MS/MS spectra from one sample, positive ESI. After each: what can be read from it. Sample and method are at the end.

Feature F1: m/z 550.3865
86.0960 49 C5H12N+
104.1071 377 C5H14NO+
124.9987 71 C2H6O4P+
184.0736 999 C5H15NO4P+
185.0779 73
547.3566 41
550.3886 490 C28H57NO7P+ (precursor)
Annotation?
Lipid: LPC 20:1 (C28H56NO7P, [M+H]+). Double-bond position and branching are not determined. Elutes at 8.9 min.

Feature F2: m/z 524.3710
104.1062 430 C5H14NO+
124.9976 80
184.0734 986 C5H15NO4P+
185.0711 41
506.3680 53
521.3153 75
522.3493 105
524.3726 999 C26H55NO7P+ (precursor)
Identity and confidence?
Level 3: LPC 18:0 | C26H54NO7P | [M+H]+. Elutes at 9.1 min.

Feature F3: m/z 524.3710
86.0951 72
104.1074 299 C5H14NO+
124.9972 47
184.0729 999 C5H15NO4P+
185.0805 43 C9H13O4+
258.1195 41
341.3054 61 C21H41O3+ loss of C5H14NO4P
506.3589 152 C26H53NO6P+ loss of H2O
521.3100 134
522.3099 76
522.3593 180
524.3712 997 C26H55NO7P+ (precursor)
Identity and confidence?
lysophosphatidylcholine; LPC 18:0; C26H54NO7P; [M+H]+. The spectrum gives chain length, not branching or attachment site. Elutes at 9.1 min.

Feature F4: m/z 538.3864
86.0954 70 C5H12N+
104.1068 525 C5H14NO+
105.1061 41
124.9991 131 C2H6O4P+
166.0627 52 C5H13NO3P+
184.0739 999 C5H15NO4P+
185.0748 61
520.3774 56
536.4091 467
538.3876 837 C27H57NO7P+ (precursor)
Best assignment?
[M+H]+ of LPC 19:0, C27H56NO7P (rule-based lipid annotation). Branching and the place of the chain on the backbone are not determined. Elutes at 9.1 min.

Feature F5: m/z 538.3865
86.0968 159 C5H12N+
104.1072 502 C5H14NO+
124.9992 113 C2H6O4P+
184.0741 999
185.0724 70
281.0816 45
355.3172 49
520.3843 92
521.3837 44
535.3506 45
536.4071 580
538.3867 920 C27H57NO7P+ (precursor)
What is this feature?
[M+H]+ of LPC 19:0, C27H56NO7P (rule-based lipid annotation). The spectrum gives chain length, not branching or attachment site. Elutes at 9.2 min.

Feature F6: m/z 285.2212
110.1092 38
120.0615 37
128.0628 42
129.0697 481 C10H9+ loss of C10H20O
141.0692 46 C11H9+ loss of C9H20O
142.0748 38
145.1022 77
155.0864 56
157.1041 61
166.0775 42
167.0812 59
169.1011 46 C13H13+ loss of C7H16O
171.1201 41
173.0952 76 C12H13O+ loss of C8H16
183.1192 176
185.1302 87
201.1265 164 C14H17O+ loss of C6H12
215.1443 47
215.1825 41
241.1988 60
268.2158 37
285.2209 999 C20H29O+ (precursor)
Which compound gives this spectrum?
Ion formula C20H29O+; adduct and structure open. Elutes at 9.2 min.

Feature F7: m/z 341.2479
91.0541 60 C7H7+
117.0694 131 C9H9+
119.0857 70 C9H11+
129.0695 133 C10H9+
131.0855 124 C10H11+
133.1016 103 C10H13+
143.0858 104 C11H11+ loss of C12H22O2
145.1012 86 C11H13+ loss of C12H20O2
157.1002 84 C12H13+ loss of C11H20O2
159.1144 60
169.1007 67 C13H13+ loss of C10H20O2
171.1175 96 C13H15+ loss of C10H18O2
185.1342 79
199.1121 74 C14H15O+ loss of C9H18O
199.1481 80 C15H19+ loss of C8H14O2
213.1652 82
225.1642 70 C17H21+ loss of C6H12O2
267.2128 86
281.2246 63
291.2111 93 C22H27+ loss of CH6O2
309.2210 198 C22H29O+ loss of CH4O
341.2477 999 C23H33O2+ (precursor)
Annotation?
Ion formula C23H33O2+; adduct and structure open. Elutes at 9.2 min.

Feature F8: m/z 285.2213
97.0996 47
129.0697 322 C10H9+ loss of C10H20O
130.0704 48
131.0852 124 C10H11+ loss of C10H18O
143.0863 37 C11H11+ loss of C9H18O
145.0651 51 C10H9O+ loss of C10H20
145.1003 177 C11H13+ loss of C9H16O
157.0991 69
169.1003 33 C13H13+ loss of C7H16O
171.1135 37
173.0996 59
183.1137 64
191.1487 32
201.1639 61 C15H21+ loss of C5H8O
225.1663 43
240.0689 33
241.1634 45
241.1963 59
248.1675 32
261.8874 34
267.2076 43
285.2210 999 C20H29O+ (precursor)
Annotation?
Ion formula C20H29O+; adduct and structure open. Elutes at 9.4 min.
Possible structures for C20H28O [M+H]+ (probability): Cc1ccc2c(c1)CCC1C2C(O)CC2(C)C(C)CCC12: 5%; Cc1ccc2c(c1)CC(C)C1C2CCC2(C)C(O)CCC12: 4%; Cc1ccc2c(c1)C(C)CC1C2CCC2(C)C(O)CCC12: 3%; none of these: 88%

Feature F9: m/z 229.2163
83.0835 117
85.1008 337 C6H13+ loss of C8H16O2
89.0593 184
95.0844 212 C7H11+ loss of C7H18O2
97.0690 40
103.0754 368 C5H11O2+ loss of C9H18
116.9526 37
117.0705 36
117.0944 67
124.0843 37
136.1179 47
139.1170 51
145.1185 61
149.1157 41
149.1284 65
149.9466 40
153.1253 39
160.1452 40
169.1008 45
171.0907 36
200.1529 59
229.2160 999 C14H29O2+ (precursor)
Identity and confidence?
Ion formula C14H29O2+; adduct and structure open. Elutes at 9.5 min.
Possible structures for C14H28O2 [M+H]+ (probability): Ethyl dodecanoate, CCCCCCCCCCCC(=O)OCC: 34%; Methyl tridecanoate, CCCCCCCCCCCCC(=O)OC: 6%; Dodecyl acetate, CCCCCCCCCCCCOC(C)=O: 3%; none of these: 57%

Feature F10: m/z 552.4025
86.0955 61 C5H12N+
104.1066 309 C5H14NO+
125.0001 169 C2H6O4P+
184.0728 999 C5H15NO4P+
185.0770 70
340.3232 45
369.3385 59
489.3011 70
509.2781 205
510.2831 55
534.3938 76
535.3953 45
549.3392 53
552.4008 997 C28H59NO7P+ (precursor)
Which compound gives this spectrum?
LPC 20:0, C28H58NO7P, [M+H]+; lysophosphatidylcholine by its class-specific fragments. The spectrum gives chain length, not branching or attachment site. Elutes at 9.6 min.

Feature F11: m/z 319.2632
79.0535 79 C6H7+
81.0689 123 C6H9+
93.0696 322 C7H9+
95.0862 86 C7H11+
105.0677 58
107.0858 135 C8H11+
109.1001 82 C8H13+
119.0840 100
121.1012 318 C9H13+ loss of C12H22O2
133.1003 59 C10H13+ loss of C11H22O2
135.1158 128 C10H15+ loss of C11H20O2
147.1174 73 C11H15+ loss of C10H20O2
149.1321 118 C11H17+ loss of C10H18O2
163.1504 173
175.1488 81 C13H19+ loss of C8H16O2
177.1642 129 C13H21+ loss of C8H14O2
189.1648 71
203.1794 66 C15H23+ loss of C6H12O2
249.1886 67
269.2286 73
287.2385 105
319.2627 999 C21H35O2+ (precursor)
Which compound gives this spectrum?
Ion formula C21H35O2+; adduct and structure open. Elutes at 9.6 min.

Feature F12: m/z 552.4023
104.1060 391 C5H14NO+
116.0721 51
117.9629 49
124.9983 108
145.0990 42
184.0728 999 C5H15NO4P+
185.0762 47
199.0224 41
264.0510 53
340.3199 97 C21H42NO2+
375.1738 80
377.1729 123
433.2365 71
488.3127 56
489.2997 193
509.2832 421
510.2827 134
511.2865 63
517.3839 55
518.3962 44
550.3448 44
552.4032 910 C28H59NO7P+ (precursor)
Identity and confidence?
lysophosphatidylcholine; LPC 20:0; C28H58NO7P; [M+H]+. Elutes at 9.6 min.

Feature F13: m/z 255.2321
83.0845 267 C6H11+ loss of C10H20O2
85.1003 183 C6H13+ loss of C10H18O2
95.0863 227 C7H11+ loss of C9H20O2
97.0654 248 C6H9O+ loss of C10H22O
97.1000 282
107.0855 164 C8H11+ loss of C8H20O2
109.0999 153
111.0803 257 C7H11O+ loss of C9H20O
121.0990 231
123.1175 155 C9H15+ loss of C7H16O2
125.0970 171
135.1165 282 C10H15+ loss of C6H16O2
137.1315 168 C10H17+ loss of C6H14O2
139.1126 234
149.1316 495
153.1267 257 C10H17O+ loss of C6H14O
163.1468 301
167.1440 262
181.1609 240
219.2109 824 C16H27+ loss of 2 H2O
237.2220 999 C16H29O+ loss of H2O
255.2329 155 C16H31O2+ (precursor)
Best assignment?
Ion formula C16H31O2+; adduct and structure open. Elutes at 9.8 min.

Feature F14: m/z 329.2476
91.0546 127 C7H7+
93.0698 148 C7H9+
107.0856 119 C8H11+
109.0992 126
117.0707 119 C9H9+
119.0849 192 C9H11+
121.1011 86 C9H13+
131.0852 191 C10H11+ loss of C12H22O2
133.0997 99
145.1001 214 C11H13+ loss of C11H20O2
147.1178 91
161.1321 99 C12H17+ loss of C10H16O2
163.1486 78 C12H19+ loss of C10H14O2
173.1317 144 C13H17+ loss of C9H16O2
183.1172 91 C14H15+ loss of C8H18O2
187.1459 100
201.1638 127 C15H21+ loss of C7H12O2
203.1805 90
207.1363 83
285.2203 102 C20H29O+ loss of C2H4O
311.2344 116
329.2476 999 C22H33O2+ (precursor)
Identity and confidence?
Ion formula C22H33O2+; adduct and structure open. Elutes at 9.9 min.

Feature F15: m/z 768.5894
124.9994 90 C2H6O4P+
184.0735 999 C5H15NO4P+
185.0770 50
768.5845 179 C44H83NO7P+ (precursor)
Annotation?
ether phosphatidylcholine; PC O-36:4; C44H82NO7P; [M+H]+. Elutes at 9.9 min.

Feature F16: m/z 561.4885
83.0852 345 C6H11+
97.1007 549 C7H13+
104.1072 587
109.1004 244 C8H13+
111.1170 398 C8H15+
121.1009 181 C9H13+
123.1166 147 C9H15+
125.1315 250 C9H17+
135.1169 163 C10H15+
147.1149 154
149.1328 162 C11H17+
161.1317 158 C12H17+
165.1268 158 C11H17O+
179.1445 154
184.0733 260 C9H12O4+•
245.2271 570
263.2360 999 C18H31O+
264.2405 202
281.2467 179 C18H33O2+
543.4733 150
559.3971 706
561.4887 516 C36H65O4+ (precursor)
Which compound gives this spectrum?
Ion formula C36H65O4+; adduct and structure open. Elutes at 10.0 min.

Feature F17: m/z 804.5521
86.0960 73 C5H12N+
123.1158 36 C9H15+
124.9992 32 C2H6O4P+
146.9817 545
164.9957 27
184.0729 670 C5H15NO4P+
263.2368 40 C18H31O+
599.5006 136
600.5070 44
621.4865 251 C41H65O4+ loss of C5H14NO4P
622.4884 92
623.5010 38
745.4809 112 C43H70O8P+ loss of C3H9N
746.4807 61
802.5370 49
804.5505 999 C46H79NO8P+ (precursor)
What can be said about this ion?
[M+H]+ of PC 38:7, C46H78NO8P. Elutes at 10.0 min.

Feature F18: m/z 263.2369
81.0701 166 C6H9+ loss of C12H22O
83.0862 63 C6H11+ loss of C12H20O
95.0846 323 C7H11+ loss of C11H20O
97.1019 110 C7H13+ loss of C11H18O
107.0862 63 C8H11+ loss of C10H20O
109.1019 150 C8H13+ loss of C10H18O
119.0862 84 C9H11+ loss of C9H20O
121.1006 165 C9H13+ loss of C9H18O
123.1167 133 C9H15+ loss of C9H16O
133.0986 98
135.1168 72 C10H15+ loss of C8H16O
137.1317 88 C10H17+ loss of C8H14O
147.1183 63
149.1335 49
151.1461 47
161.1339 49
175.1475 85 C13H19+ loss of C5H12O
181.1560 59
219.2079 86
245.2254 505 C18H29+ loss of H2O
246.2325 50
263.2372 999 C18H31O+ (precursor)
Which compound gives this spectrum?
Ion formula C18H31O+; adduct and structure open. Possibly formed in the source. Elutes at 10.1 min.

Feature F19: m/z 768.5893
124.9994 111 C2H6O4P+
184.0731 999 C5H15NO4P+
185.0766 51
768.5909 144 C44H83NO7P+ (precursor)
Best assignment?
Level 3: PC O-36:4 | C44H82NO7P | [M+H]+. Sum composition; the individual chains are not resolved. Elutes at 10.1 min.

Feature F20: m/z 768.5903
124.9997 73 C2H6O4P+
184.0733 999 C5H15NO4P+
185.0753 54
768.5900 190 C44H83NO7P+ (precursor)
Best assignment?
Level 3: PC O-36:4 | C44H82NO7P | [M+H]+. Only the total of carbons and double bonds is known. Elutes at 10.2 min.

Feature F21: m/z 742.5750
124.9982 103
184.0735 999 C5H15NO4P+
185.0745 58
409.3291 42
742.5734 166 C42H81NO7P+ (precursor)
What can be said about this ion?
Lipid: PC O-34:3 (C42H80NO7P, [M+H]+). Elutes at 10.3 min.

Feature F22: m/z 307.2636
81.0689 370 C6H9+
83.0856 126 C6H11+
93.0702 126 C7H9+
95.0850 631 C7H11+
97.0631 110
97.1007 98 C7H13+
107.0828 105
109.0988 81
110.1028 66
123.1158 215 C9H15+ loss of C11H20O2
131.0825 89
137.1007 68
159.1149 97
165.1321 79
173.1306 102
189.1641 76 C14H21+ loss of C6H14O2
195.1453 140
251.2030 68
271.2388 110
289.2512 118
305.2443 73
307.2638 999 C20H35O2+ (precursor)
Best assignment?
Ion formula C20H35O2+; adduct and structure open. Elutes at 10.4 min.

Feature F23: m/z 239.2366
81.0690 597 C6H9+ loss of C10H22O
83.0859 616 C6H11+ loss of C10H20O
85.1009 832 C6H13+ loss of C10H18O
93.0661 67
95.0848 999 C7H11+ loss of C9H20O
96.0888 234
97.1019 285 C7H13+ loss of C9H18O
98.1019 82
99.1177 145 C7H15+ loss of C9H16O
109.1012 713 C8H13+ loss of C8H18O
110.1094 203
113.9255 84
117.9582 67
123.0860 84
123.1162 378 C9H15+ loss of C7H16O
133.9748 91
137.1306 123
156.9917 121
181.1604 73
192.1804 73
193.1910 91
239.2357 160 C16H31O+ (precursor)
Best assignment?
Ion formula C16H31O+; adduct and structure open. Elutes at 10.5 min.

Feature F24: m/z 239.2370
81.0690 893 C6H9+ loss of C10H22O
83.0857 725 C6H11+ loss of C10H20O
84.0870 246
85.1006 999 C6H13+ loss of C10H18O
86.1037 87
93.0694 99 C7H9+ loss of C9H22O
95.0858 859 C7H11+ loss of C9H20O
96.0897 172
99.1166 80 C7H15+ loss of C9H16O
109.1016 654 C8H13+ loss of C8H18O
111.1161 83 C8H15+ loss of C8H16O
113.1335 73
115.9655 149
123.1154 364
124.0664 85
125.1297 130
125.9605 104
139.0611 71
156.9787 80
178.1254 83
193.1239 94
215.0186 97
What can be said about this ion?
Ion formula C16H31O+; adduct and structure open. Elutes at 10.5 min.

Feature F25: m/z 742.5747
124.9994 107 C2H6O4P+
184.0729 999 C5H15NO4P+
185.0755 45
728.5224 68
742.5743 128 C42H81NO7P+ (precursor)
What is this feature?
Level 3: PC O-34:3 | C42H80NO7P | [M+H]+. Sum composition; the individual chains are not resolved. Elutes at 10.6 min.

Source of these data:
Sample origin: Homo sapiens
Mass spectrometer: maXis 4G
Preparation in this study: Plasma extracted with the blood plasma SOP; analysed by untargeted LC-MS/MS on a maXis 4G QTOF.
Clinical group: healthy
Material: blood plasma
Data set: Nobel twin study blood plasma
Tags: blood, serum, twins, NAFLD, Cirrhosis
